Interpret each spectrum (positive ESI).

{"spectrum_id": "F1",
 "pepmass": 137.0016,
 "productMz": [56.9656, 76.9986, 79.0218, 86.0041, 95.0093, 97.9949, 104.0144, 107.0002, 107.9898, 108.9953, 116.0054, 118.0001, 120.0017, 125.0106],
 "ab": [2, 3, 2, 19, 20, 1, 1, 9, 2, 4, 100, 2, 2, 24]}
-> No annotation. Elutes at 54 s.

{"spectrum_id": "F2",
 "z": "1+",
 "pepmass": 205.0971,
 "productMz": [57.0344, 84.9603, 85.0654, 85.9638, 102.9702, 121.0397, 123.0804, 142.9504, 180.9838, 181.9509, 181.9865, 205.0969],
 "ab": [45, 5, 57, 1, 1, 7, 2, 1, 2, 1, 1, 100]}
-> Likely formula C11H12N2O2 ([M+H]+, ion C11H13N2O2+). Elutes at 57 s.
Peak assignments: 57.0344 C3H5O+; 85.0654 C5H9O+; 121.0397 C6H5N2O+ (loss of C5H8O); 205.0969 precursor

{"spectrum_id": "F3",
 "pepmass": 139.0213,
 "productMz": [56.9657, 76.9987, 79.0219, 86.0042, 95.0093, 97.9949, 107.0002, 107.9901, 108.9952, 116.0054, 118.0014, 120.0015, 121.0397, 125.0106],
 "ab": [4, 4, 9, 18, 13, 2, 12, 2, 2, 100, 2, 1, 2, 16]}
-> Unassigned. Elutes at 58 s.

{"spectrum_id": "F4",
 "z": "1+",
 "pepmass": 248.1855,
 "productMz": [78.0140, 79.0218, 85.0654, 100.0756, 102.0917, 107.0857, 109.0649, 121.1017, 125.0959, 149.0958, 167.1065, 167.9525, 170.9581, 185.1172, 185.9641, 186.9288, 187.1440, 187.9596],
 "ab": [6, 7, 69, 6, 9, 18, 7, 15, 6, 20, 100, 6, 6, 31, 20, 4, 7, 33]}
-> Likely formula C12H22O4 ([M+NH4]+, ion C12H26NO4+). Elutes at 58 s.
Peak assignments: 85.0654 C5H9O+; 107.0857 C8H11+; 109.0649 C7H9O+; 121.1017 C9H13+; 125.0959 C8H13O+; 149.0958 C10H13O+ (loss of C2H13NO3); 167.1065 C10H15O2+ (loss of C2H11NO2); 185.1172 C10H17O3+ (loss of C2H9NO)

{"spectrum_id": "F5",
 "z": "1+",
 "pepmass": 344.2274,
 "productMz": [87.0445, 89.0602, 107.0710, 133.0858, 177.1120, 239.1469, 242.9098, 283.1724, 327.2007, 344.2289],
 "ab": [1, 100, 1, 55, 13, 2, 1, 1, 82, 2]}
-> heptaethylene glycol, OCCOCCOCCOCCOCCOCCOCCO; C14H30O8, [M+NH4]+. No standard was run. Class: Organooxygen compounds. Elutes at 68 s.
Peak assignments: 89.0602 C4H9O2+; 133.0858 C6H13O3+; 177.1120 C8H17O4+; 327.2007 C14H31O8+ (loss of NH3); 344.2289 precursor
Chance of each structure for C14H30O8 [M+NH4]+: heptaethylene glycol, OCCOCCOCCOCCOCCOCCOCCO 0.96; none of these 0.04

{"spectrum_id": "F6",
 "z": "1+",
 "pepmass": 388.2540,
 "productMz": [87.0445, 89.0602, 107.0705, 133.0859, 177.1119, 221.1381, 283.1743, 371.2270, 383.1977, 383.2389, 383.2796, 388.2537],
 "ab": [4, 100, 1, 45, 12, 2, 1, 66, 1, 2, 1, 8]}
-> Octaethylene glycol, OCCOCCOCCOCCOCCOCCOCCOCCO; C16H34O9, [M+NH4]+. No standard was run. Class: Organooxygen compounds. Elutes at 74 s.
Peak assignments: 89.0602 C4H9O2+; 133.0859 C6H13O3+; 177.1119 C8H17O4+; 371.2270 C16H35O9+ (loss of NH3); 388.2537 precursor
Chance of each structure for C16H34O9 [M+NH4]+: Octaethylene glycol, OCCOCCOCCOCCOCCOCCOCCOCCO 0.92; none of these 0.08

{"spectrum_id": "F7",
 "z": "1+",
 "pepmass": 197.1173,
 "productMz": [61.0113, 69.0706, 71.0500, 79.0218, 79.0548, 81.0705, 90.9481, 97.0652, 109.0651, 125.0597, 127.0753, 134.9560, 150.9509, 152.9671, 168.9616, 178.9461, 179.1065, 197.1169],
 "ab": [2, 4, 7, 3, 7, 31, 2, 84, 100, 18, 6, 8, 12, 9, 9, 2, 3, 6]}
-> Ion formula C11H17O3+; adduct and structure open. Elutes at 82 s.
Peak assignments: 71.0500 C4H7O+; 79.0548 C6H7+; 81.0705 C6H9+; 97.0652 C6H9O+; 109.0651 C7H9O+ (loss of C4H8O2); 125.0597 C7H9O2+ (loss of C4H8O); 127.0753 C7H11O2+ (loss of C4H6O); 197.1169 precursor

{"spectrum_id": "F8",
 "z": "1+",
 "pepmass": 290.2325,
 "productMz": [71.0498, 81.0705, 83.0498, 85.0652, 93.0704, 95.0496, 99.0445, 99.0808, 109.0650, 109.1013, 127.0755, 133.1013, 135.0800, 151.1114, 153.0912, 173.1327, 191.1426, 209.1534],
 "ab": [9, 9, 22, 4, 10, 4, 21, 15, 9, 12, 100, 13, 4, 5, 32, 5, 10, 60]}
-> Best ion formula, uncertain: C15H32NO4+. Elutes at 85 s.
Peak assignments: 71.0498 C4H7O+; 81.0705 C6H9+; 83.0498 C5H7O+; 85.0652 C5H9O+; 93.0704 C7H9+; 95.0496 C6H7O+; 99.0445 C5H7O2+; 99.0808 C6H11O+; 109.0650 C7H9O+; 109.1013 C8H13+; 127.0755 C7H11O2+; 133.1013 C10H13+; 151.1114 C10H15O+; 153.0912 C9H13O2+; 173.1327 C13H17+; 191.1426 C13H19O+ (loss of C2H13NO3); 209.1534 C13H21O2+ (loss of C2H11NO2)

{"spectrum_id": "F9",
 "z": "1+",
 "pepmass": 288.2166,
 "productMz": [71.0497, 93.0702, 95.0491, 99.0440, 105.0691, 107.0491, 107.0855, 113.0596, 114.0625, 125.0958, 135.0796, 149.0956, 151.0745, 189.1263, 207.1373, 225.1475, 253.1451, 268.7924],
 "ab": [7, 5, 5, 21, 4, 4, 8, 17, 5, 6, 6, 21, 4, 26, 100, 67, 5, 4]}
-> Likely formula C15H26O4 ([M+NH4]+, ion C15H30NO4+). Elutes at 91 s.
Peak assignments: 71.0497 C4H7O+; 93.0702 C7H9+; 95.0491 C6H7O+; 99.0440 C5H7O2+; 107.0491 C7H7O+; 107.0855 C8H11+; 113.0596 C6H9O2+; 125.0958 C8H13O+; 149.0956 C10H13O+; 207.1373 C13H19O2+ (loss of C2H11NO2)

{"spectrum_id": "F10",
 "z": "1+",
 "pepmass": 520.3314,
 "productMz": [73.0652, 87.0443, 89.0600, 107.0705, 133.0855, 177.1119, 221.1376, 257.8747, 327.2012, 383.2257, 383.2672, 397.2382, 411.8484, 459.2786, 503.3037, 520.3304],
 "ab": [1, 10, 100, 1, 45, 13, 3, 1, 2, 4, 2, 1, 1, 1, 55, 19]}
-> undecaethylene glycol, OCCOCCOCCOCCOCCOCCOCCOCCOCCOCCOCCO; C22H46O12, [M+NH4]+. No standard was run. Class: Organooxygen compounds. Elutes at 92 s.
Peak assignments: 87.0443 C4H7O2+; 89.0600 C4H9O2+; 133.0855 C6H13O3+; 177.1119 C8H17O4+; 520.3304 precursor
Chance of each structure for C22H46O12 [M+NH4]+: undecaethylene glycol, OCCOCCOCCOCCOCCOCCOCCOCCOCCOCCOCCO 0.94; none of these 0.06

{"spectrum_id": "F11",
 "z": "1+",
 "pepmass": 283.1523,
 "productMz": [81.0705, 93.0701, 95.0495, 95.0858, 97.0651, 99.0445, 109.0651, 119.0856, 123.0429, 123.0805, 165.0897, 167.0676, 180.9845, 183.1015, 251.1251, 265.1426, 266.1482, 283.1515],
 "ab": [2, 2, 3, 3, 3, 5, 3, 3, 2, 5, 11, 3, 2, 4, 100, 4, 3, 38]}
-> Ion formula C13H24NaO5+; adduct and structure open. Elutes at 95 s.
Peak assignments: 99.0445 C5H7O2+; 123.0805 C8H11O+; 165.0897 C8H14NaO2+; 251.1251 C12H20NaO4+ (loss of CH4O); 265.1426 C13H22NaO4+ (loss of H2O); 283.1515 precursor

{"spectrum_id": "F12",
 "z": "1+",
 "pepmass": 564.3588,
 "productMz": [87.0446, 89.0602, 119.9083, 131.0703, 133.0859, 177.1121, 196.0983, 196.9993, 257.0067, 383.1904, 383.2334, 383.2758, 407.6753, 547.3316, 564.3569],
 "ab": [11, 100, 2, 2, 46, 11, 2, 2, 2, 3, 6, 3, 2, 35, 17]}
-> Level 3: C24H50O13 | [M+NH4]+ | dodecaethylene glycol or isomer | OCCOCCOCCOCCOCCOCCOCCOCCOCCOCCOCCOCCO. Class: Organic oxygen compounds > Organooxygen compounds. Elutes at 96 s.
Peak assignments: 87.0446 C4H7O2+; 89.0602 C4H9O2+; 131.0703 C6H11O3+; 133.0859 C6H13O3+; 177.1121 C8H17O4+; 547.3316 C24H51O13+ (loss of NH3); 564.3569 precursor

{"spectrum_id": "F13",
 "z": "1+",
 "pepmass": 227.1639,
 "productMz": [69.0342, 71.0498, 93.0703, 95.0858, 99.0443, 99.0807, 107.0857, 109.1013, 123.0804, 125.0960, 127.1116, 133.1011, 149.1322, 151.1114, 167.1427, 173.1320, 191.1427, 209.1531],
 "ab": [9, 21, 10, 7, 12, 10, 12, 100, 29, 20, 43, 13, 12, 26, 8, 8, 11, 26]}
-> Ion formula C13H23O3+; adduct and structure open. Elutes at 107 s.
Peak assignments: 69.0342 C4H5O+; 71.0498 C4H7O+; 93.0703 C7H9+; 95.0858 C7H11+; 99.0443 C5H7O2+; 99.0807 C6H11O+; 107.0857 C8H11+; 109.1013 C8H13+; 123.0804 C8H11O+; 125.0960 C8H13O+; 127.1116 C8H15O+; 133.1011 C10H13+ (loss of C3H10O3); 149.1322 C11H17+ (loss of C2H6O3); 151.1114 C10H15O+ (loss of C3H8O2); 167.1427 C11H19O+ (loss of C2H4O2); 173.1320 C13H17+ (loss of 3 H2O); 191.1427 C13H19O+ (loss of 2 H2O); 209.1531 C13H21O2+ (loss of H2O)

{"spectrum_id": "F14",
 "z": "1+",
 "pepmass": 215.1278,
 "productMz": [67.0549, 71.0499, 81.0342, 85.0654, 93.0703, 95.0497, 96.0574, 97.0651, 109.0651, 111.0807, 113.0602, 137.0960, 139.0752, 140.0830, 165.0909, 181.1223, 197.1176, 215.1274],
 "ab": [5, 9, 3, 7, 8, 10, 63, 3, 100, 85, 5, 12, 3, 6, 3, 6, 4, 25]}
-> Ion formula C11H19O4+; adduct and structure open. Elutes at 107 s.
Peak assignments: 67.0549 C5H7+; 71.0499 C4H7O+; 85.0654 C5H9O+; 93.0703 C7H9+; 95.0497 C6H7O+; 109.0651 C7H9O+; 111.0807 C7H11O+; 113.0602 C6H9O2+; 137.0960 C9H13O+ (loss of C2H6O3); 197.1176 C11H17O3+ (loss of H2O); 215.1274 precursor

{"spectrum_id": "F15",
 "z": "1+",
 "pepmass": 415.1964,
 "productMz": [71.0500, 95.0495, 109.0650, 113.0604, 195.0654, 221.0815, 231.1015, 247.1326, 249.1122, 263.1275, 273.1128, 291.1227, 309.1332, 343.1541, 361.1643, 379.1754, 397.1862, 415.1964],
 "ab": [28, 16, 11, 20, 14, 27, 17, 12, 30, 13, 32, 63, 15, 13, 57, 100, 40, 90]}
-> Ion formula C20H31O9+; adduct and structure open. Elutes at 109 s.
Peak assignments: 71.0500 C4H7O+; 95.0495 C6H7O+; 109.0650 C7H9O+; 113.0604 C6H9O2+; 195.0654 C10H11O4+; 221.0815 C12H13O4+; 247.1326 C15H19O3+; 249.1122 C14H17O4+; 263.1275 C15H19O4+; 309.1332 C16H21O6+; 343.1541 C20H23O5+ (loss of H8O4); 361.1643 C20H25O6+ (loss of 3 H2O); 379.1754 C20H27O7+ (loss of 2 H2O); 397.1862 C20H29O8+ (loss of H2O); 415.1964 precursor

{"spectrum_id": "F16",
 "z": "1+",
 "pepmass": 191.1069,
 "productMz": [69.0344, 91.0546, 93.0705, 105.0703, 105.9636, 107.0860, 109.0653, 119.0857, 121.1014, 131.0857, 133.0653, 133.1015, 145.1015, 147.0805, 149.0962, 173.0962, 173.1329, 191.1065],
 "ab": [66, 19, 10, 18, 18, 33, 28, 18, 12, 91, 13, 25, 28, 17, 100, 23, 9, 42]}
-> Ion formula C12H15O2+; adduct and structure open. Elutes at 112 s.
Peak assignments: 69.0344 C4H5O+; 91.0546 C7H7+; 93.0705 C7H9+ (loss of C5H6O2); 105.0703 C8H9+ (loss of C4H6O2); 107.0860 C8H11+ (loss of C4H4O2); 109.0653 C7H9O+ (loss of C5H6O); 119.0857 C9H11+ (loss of C3H4O2); 121.1014 C9H13+ (loss of C3H2O2); 131.0857 C10H11+ (loss of C2H4O2); 133.0653 C9H9O+ (loss of C3H6O); 133.1015 C10H13+ (loss of C2H2O2); 145.1015 C11H13+ (loss of CH2O2); 147.0805 C10H11O+ (loss of C2H4O); 149.0962 C10H13O+ (loss of C2H2O); 173.0962 C12H13O+ (loss of H2O); 191.1065 precursor

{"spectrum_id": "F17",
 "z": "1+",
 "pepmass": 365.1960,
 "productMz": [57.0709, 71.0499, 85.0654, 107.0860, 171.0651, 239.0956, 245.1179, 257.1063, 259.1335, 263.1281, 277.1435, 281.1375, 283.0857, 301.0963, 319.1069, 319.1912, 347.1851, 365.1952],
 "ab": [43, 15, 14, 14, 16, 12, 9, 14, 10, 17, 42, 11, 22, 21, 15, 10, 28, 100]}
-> Likely formula C20H28O6 ([M+H]+, ion C20H29O6+). Elutes at 115 s.
Peak assignments: 57.0709 C4H9+; 71.0499 C4H7O+; 85.0654 C5H9O+; 107.0860 C8H11+; 171.0651 C8H11O4+; 245.1179 C15H17O3+; 259.1335 C16H19O3+; 263.1281 C15H19O4+; 277.1435 C16H21O4+ (loss of C4H8O2); 281.1375 C15H21O5+ (loss of C5H8O); 319.1912 C19H27O4+ (loss of CH2O2); 347.1851 C20H27O5+ (loss of H2O); 365.1952 precursor
Chance of each structure for C20H28O6 [M+H]+: CC(C)=CCC(=O)C1(O)C(=O)C(C(=O)C(C)C)=C(O)C1(O)CC=C(C)C 0.07; CC(C)=CCC1(O)C(=O)C(C(=O)C(C)C)=C(O)C2=C1OC(C)(C)C(O)C2 0.05; CC(C)=CCC1(O)C(=O)C(C(=O)C(C)C)=C(O)C2=C1OC(C(C)(C)O)C2 0.03; none of these 0.85

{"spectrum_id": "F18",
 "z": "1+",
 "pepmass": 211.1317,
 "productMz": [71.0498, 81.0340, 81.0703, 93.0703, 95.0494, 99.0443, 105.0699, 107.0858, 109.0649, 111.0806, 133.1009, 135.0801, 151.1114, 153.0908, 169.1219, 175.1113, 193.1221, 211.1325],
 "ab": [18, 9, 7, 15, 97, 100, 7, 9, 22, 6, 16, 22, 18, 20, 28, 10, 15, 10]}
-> Level 3: related to the [M+H-H2O]+ ion of Dihydrojasmonic Acid, CCCCCC1C(=O)CCC1CC(=O)O, with +O (+15.9949 Da). (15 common, 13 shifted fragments) Ion formula C12H19O3+. Treat the relationship as a lead only. Elutes at 126 s.
Peak assignments: 71.0498 C4H7O+; 81.0340 C5H5O+; 81.0703 C6H9+; 93.0703 C7H9+; 95.0494 C6H7O+; 99.0443 C5H7O2+; 105.0699 C8H9+; 107.0858 C8H11+; 109.0649 C7H9O+; 111.0806 C7H11O+; 133.1009 C10H13+ (loss of C2H6O3); 135.0801 C9H11O+ (loss of C3H8O2); 151.1114 C10H15O+ (loss of C2H4O2); 153.0908 C9H13O2+ (loss of C3H6O); 169.1219 C10H17O2+ (loss of C2H2O); 175.1113 C12H15O+ (loss of 2 H2O); 193.1221 C12H17O2+ (loss of H2O); 211.1325 precursor

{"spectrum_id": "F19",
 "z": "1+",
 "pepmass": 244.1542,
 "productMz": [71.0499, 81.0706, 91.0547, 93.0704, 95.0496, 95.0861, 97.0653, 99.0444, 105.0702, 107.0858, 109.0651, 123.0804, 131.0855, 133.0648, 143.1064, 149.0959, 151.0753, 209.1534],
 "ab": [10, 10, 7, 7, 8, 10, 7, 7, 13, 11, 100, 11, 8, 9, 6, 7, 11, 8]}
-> Ion formula C12H22NO4+; adduct and structure open. Elutes at 132 s.
Peak assignments: 71.0499 C4H7O+; 81.0706 C6H9+; 91.0547 C7H7+; 93.0704 C7H9+; 95.0496 C6H7O+; 95.0861 C7H11+; 97.0653 C6H9O+; 99.0444 C5H7O2+; 105.0702 C8H9+; 107.0858 C8H11+; 109.0651 C7H9O+; 123.0804 C8H11O+; 131.0855 C10H11+; 133.0648 C9H9O+; 143.1064 C8H15O2+; 149.0959 C10H13O+ (loss of C2H9NO3); 151.0753 C9H11O2+ (loss of C3H11NO2)

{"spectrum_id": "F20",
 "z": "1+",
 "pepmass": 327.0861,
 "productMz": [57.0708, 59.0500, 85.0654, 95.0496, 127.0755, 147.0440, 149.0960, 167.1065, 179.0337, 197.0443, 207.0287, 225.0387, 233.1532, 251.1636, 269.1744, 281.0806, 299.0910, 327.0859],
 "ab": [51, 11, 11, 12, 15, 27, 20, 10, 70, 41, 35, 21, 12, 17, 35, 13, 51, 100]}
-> Ion formula C18H15O6+; adduct and structure open. Elutes at 132 s.
Peak assignments: 59.0500 C3H7O+; 95.0496 C6H7O+; 147.0440 C9H7O2+; 179.0337 C9H7O4+; 197.0443 C9H9O5+; 207.0287 C10H7O5+; 225.0387 C10H9O6+; 281.0806 C17H13O4+ (loss of CH2O2); 299.0910 C17H15O5+ (loss of CO); 327.0859 precursor

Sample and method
Organism: Mallotus paniculatus
Mass spectrometer: Q Exactive
Extract: ethyl acetate (100%)
Material: leaves
Method: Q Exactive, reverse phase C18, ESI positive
Title: sdiv ecometabolomics toydataset
